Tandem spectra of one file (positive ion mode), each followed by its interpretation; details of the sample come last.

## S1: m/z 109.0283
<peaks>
(81.0335, 100) (C5H5O+ loss of CO)
(53.0389, 52) (C4H5+ loss of C2O2)
(109.0284, 33) (C6H5O2+ precursor)
(67.0543, 26)
(81.0698, 10)
</peaks>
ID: The ion is C6H5O2+. Confidence 1.00. tR 7.3 min.
Structure candidates, most likely first: 5-Hydroxymethyl-2-furancarboxaldehyde, O=Cc1ccc(CO)o1 as [M+H-H2O]+, p=0.21; 1,4-benzoquinone, O=C1C=CC(=O)C=C1 as [M+H]+, p=0.04; something else, p=0.75

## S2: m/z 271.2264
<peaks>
(95.0854, 100) (C7H11+)
(81.0698, 88) (C6H9+)
(57.0702, 82) (C4H9+)
(69.0700, 72) (C5H9+)
(109.1011, 65) (C8H13+)
(67.0543, 63) (C5H7+)
(55.0546, 47) (C4H7+)
(83.0854, 47) (C6H11+)
(97.1012, 43) (C7H13+)
(235.2055, 40) (C16H27O+ loss of 2 H2O)
(217.1950, 35) (C16H25+ loss of 3 H2O)
(93.0697, 34) (C7H9+)
(71.0855, 33) (C5H11+)
(271.2265, 30) (C16H31O3+ precursor)
</peaks>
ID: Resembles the [M+H]+ spectrum of 8-hydroxy-8-(3-octyloxiran-2-yl)octanoic acid (CCCCCCCCC1OC1C(O)CCCCCCC(=O)O, m/z 315.2530); the precursor differs by -C2H4O. Ion C16H31O3+, neutral C16H30O3. The formula is firmer than the structure. tR 7.3 min.

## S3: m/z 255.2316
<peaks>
(57.0701, 100) (C4H9+)
(55.0546, 70) (C4H7+)
(69.0699, 70) (C5H9+)
(81.0699, 55) (C6H9+)
(219.2107, 48) (C16H27+ loss of 2 H2O)
(83.0855, 47) (C6H11+)
(95.0855, 47) (C7H11+)
(93.0698, 45) (C7H9+)
(67.0544, 39) (C5H7+)
(135.1165, 39) (C10H15+)
(97.1011, 38) (C7H13+)
(130.1591, 35)
(71.0855, 32) (C5H11+)
(107.0854, 31) (C8H11+)
</peaks>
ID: The ion is C16H31O2+. Confidence 1.00. tR 7.4 min.

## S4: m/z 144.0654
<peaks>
(144.0656, 100) (C6H10NO3+ precursor)
(85.0283, 98) (C4H5O2+ loss of C2H5NO)
(84.0444, 72) (C4H6NO+ loss of C2H4O2)
(98.0600, 72) (C5H8NO+ loss of CH2O2)
(98.0964, 39)
(84.9596, 29)
(70.0651, 25) (C4H8N+ loss of C2H2O3)
(60.0446, 23) (C2H6NO+ loss of C4H4O2)
(126.0549, 22) (C6H8NO2+ loss of H2O)
(113.0293, 16)
(116.9719, 14)
(126.0373, 11)
(56.0498, 8) (C3H6N+ loss of C3H4O3)
(57.0338, 7) (C3H5O+ loss of C3H5NO2)
</peaks>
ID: The ion is C6H10NO3+. Confidence 1.00. tR 7.4 min.

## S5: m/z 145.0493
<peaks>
(99.0440, 100) (C5H7O2+ loss of CH2O2)
(71.0491, 28) (C4H7O+ loss of C2H2O3)
(127.0388, 28) (C6H7O3+ loss of H2O)
(145.0493, 21) (C6H9O4+ precursor)
(121.9660, 18)
(81.0335, 11) (C5H5O+ loss of CH2O2 + H2O)
(85.0285, 9) (C4H5O2+ loss of C2H4O2)
(53.0389, 9) (C4H5+ loss of C2H4O4)
(122.0190, 8)
(62.9293, 7)
(103.9556, 7)
(57.0337, 6) (C3H5O+ loss of C3H4O3)
(55.0181, 4) (C3H3O+ loss of C3H6O3)
</peaks>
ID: The ion is C6H9O4+. Confidence 1.00. tR 7.4 min.

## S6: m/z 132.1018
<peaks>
(86.0964, 100) (C5H12N+ loss of CH2O2)
(122.0192, 20)
(90.9032, 13)
(99.0032, 10)
(69.0700, 5) (C5H9+ loss of CH5NO2)
</peaks>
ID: C6H14NO2+; most likely C6H13NO2 as [M+H]+. No structure assigned. Confidence 0.99. tR 7.4 min.
Structure candidates for C6H13NO2 [M+H]+, most likely first: Leucine, CC(C)CC(N)C(=O)O, p=0.30; Isoleucine, CCC(C)C(N)C(=O)O, p=0.13; Norleucine, CCCCC(N)C(=O)O, p=0.03; something else, p=0.54

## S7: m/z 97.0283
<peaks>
(97.0283, 100) (C5H5O2+ precursor)
(69.0335, 33) (C4H5O+ loss of CO)
(86.0062, 7)
(69.0447, 5)
(71.0127, 4) (C3H3O2+ loss of C2H2)
(53.0025, 2) (C3HO+ loss of C2H4O)
(79.0541, 2)
(55.0545, 2)
(55.9347, 2)
(69.0699, 1)
</peaks>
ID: The ion is C5H5O2+. May be an in-source fragment. Confidence 1.00. tR 7.4 min.

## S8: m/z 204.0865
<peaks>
(60.0446, 100) (C2H6NO+)
(204.0865, 35) (C8H14NO5+ precursor)
(126.0548, 22) (C6H8NO2+ loss of C2H6O3)
(84.0443, 19) (C4H6NO+)
(97.0283, 15) (C5H5O2+)
(114.0549, 13) (C5H8NO2+ loss of C3H6O3)
(96.0443, 13) (C5H6NO+)
(85.0283, 10) (C4H5O2+)
(138.0548, 8) (C7H8NO2+ loss of CH6O3)
(68.0495, 7) (C4H6N+)
(168.0651, 6) (C8H10NO3+ loss of 2 H2O)
(144.0657, 4) (C6H10NO3+ loss of C2H4O2)
(145.0493, 4) (C6H9O4+ loss of C2H5NO)
</peaks>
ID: The ion is C8H14NO5+. Confidence 1.00. tR 7.4 min.

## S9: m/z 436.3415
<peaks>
(149.0232, 100) (C8H5O3+)
(71.0856, 15) (C5H11+)
(167.0337, 13) (C8H7O4+)
(57.0702, 11) (C4H9+)
</peaks>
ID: C26H46NO4+; most likely C26H42O4 as [M+NH4]+. No structure assigned. Confidence 0.97. tR 7.4 min.

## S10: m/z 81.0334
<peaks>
(81.0334, 100) (C5H5O+ precursor)
(53.0389, 70) (C4H5+ loss of CO)
(79.0542, 10)
(56.9650, 10)
(51.0233, 3) (C4H3+ loss of CH2O)
</peaks>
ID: The ion is C5H5O+. May be an in-source fragment. Confidence 1.00. tR 7.4 min.

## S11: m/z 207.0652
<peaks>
(207.0636, 100) (C11H11O4+ precursor)
(135.0231, 61)
(116.9661, 48)
(161.0597, 47) (C10H9O2+ loss of CH2O2)
(189.0543, 40) (C11H9O3+ loss of H2O)
(105.0700, 38) (C8H9+)
(91.0541, 36) (C7H7+)
(81.0334, 35) (C5H5O+)
(81.0699, 34)
(79.0543, 33) (C6H7+)
(109.0287, 30) (C6H5O2+ loss of C5H6O2)
(133.0651, 30) (C9H9O+ loss of C2H2O3)
(67.0544, 27) (C5H7+)
(95.0855, 27)
</peaks>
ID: The ion is C11H11O4+. Confidence 1.00. tR 7.4 min.

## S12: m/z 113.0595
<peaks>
(113.0595, 100) (C6H9O2+ precursor)
(69.0335, 72) (C4H5O+ loss of C2H4O)
(70.0287, 43)
(96.0079, 28)
(67.0543, 9) (C5H7+ loss of CH2O2)
(95.0491, 4) (C6H7O+ loss of H2O)
(67.0179, 4) (C4H3O+ loss of C2H6O)
(70.0651, 4)
(53.0025, 4) (C3HO+ loss of C3H8O)
(95.0238, 4)
(71.9402, 4)
(57.0338, 3) (C3H5O+ loss of C3H4O)
(95.0127, 3)
</peaks>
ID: The ion is C6H9O2+. Confidence 1.00. tR 7.5 min.
Structure candidates for C6H10O3 [M+H-H2O]+, most likely first: (Hydroxyethyl)methacrylate, C=C(C)C(=O)OCCO, p=0.30; something else, p=0.70

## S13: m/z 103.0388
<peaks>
(85.0283, 100) (C4H5O2+ loss of H2O)
(103.0389, 91) (C4H7O3+ precursor)
(57.0337, 38) (C3H5O+ loss of CH2O2)
(84.9597, 7)
(86.0317, 6)
(56.9650, 4)
</peaks>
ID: Best ion formula, uncertain: C4H7O3+. Confidence 0.58. tR 7.5 min.

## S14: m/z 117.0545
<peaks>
(69.0335, 100) (C4H5O+ loss of CH4O2)
(71.0491, 39) (C4H7O+ loss of CH2O2)
(99.0440, 26) (C5H7O2+ loss of H2O)
(117.0545, 19) (C5H9O3+ precursor)
(80.9450, 6)
(81.0335, 6) (C5H5O+ loss of 2 H2O)
(57.0337, 6) (C3H5O+ loss of C2H4O2)
(73.0283, 5) (C3H5O2+ loss of C2H4O)
(53.0389, 5) (C4H5+ loss of CH2O2 + H2O)
</peaks>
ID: C5H9O3+; most likely C5H8O3 as [M+H]+. No structure assigned. Confidence 0.89. tR 7.5 min.
Structure candidates, most likely first: 3,7-dioxabicyclo[4.1.0]heptan-5-ol, OC1COCC2OC12 as [M+H]+, p=0.05; 2,5-Anhydro-xylitol, OCC1OCC(O)C1O as [M+H-H2O]+, p=0.04; 2-(hydroxymethyl)-2,3-dihydrofuran-3-ol, OCC1OC=CC1O as [M+H]+, p=0.04; 2,6-dioxabicyclo[3.2.0]heptan-4-ol, OC1COC2COC12 as [M+H]+, p=0.03; something else, p=0.84

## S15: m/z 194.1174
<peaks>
(194.1174, 100) (C11H16NO2+ precursor)
(135.0439, 73) (C8H7O2+ loss of C3H9N)
(58.0653, 19) (C3H8N+)
(107.0490, 12) (C7H7O+ loss of C4H9NO)
(98.0964, 11) (C6H12N+ loss of C5H4O2)
(170.9736, 10)
(108.9608, 10)
(120.0807, 10) (C8H10N+ loss of C3H6O2)
(98.0602, 8) (C5H8NO+ loss of C6H8O)
(141.9704, 7)
(148.0756, 7) (C9H10NO+ loss of C2H6O)
(176.0707, 6)
(152.9862, 5)
(82.9331, 5)
</peaks>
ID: The ion is C11H16NO2+. Confidence 1.00. tR 7.5 min.

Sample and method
Species: Mus musculus
Acquired on: Q Exactive
Run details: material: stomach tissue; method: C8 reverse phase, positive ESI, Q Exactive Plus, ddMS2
Title: Mice GIMap Stomach Positive
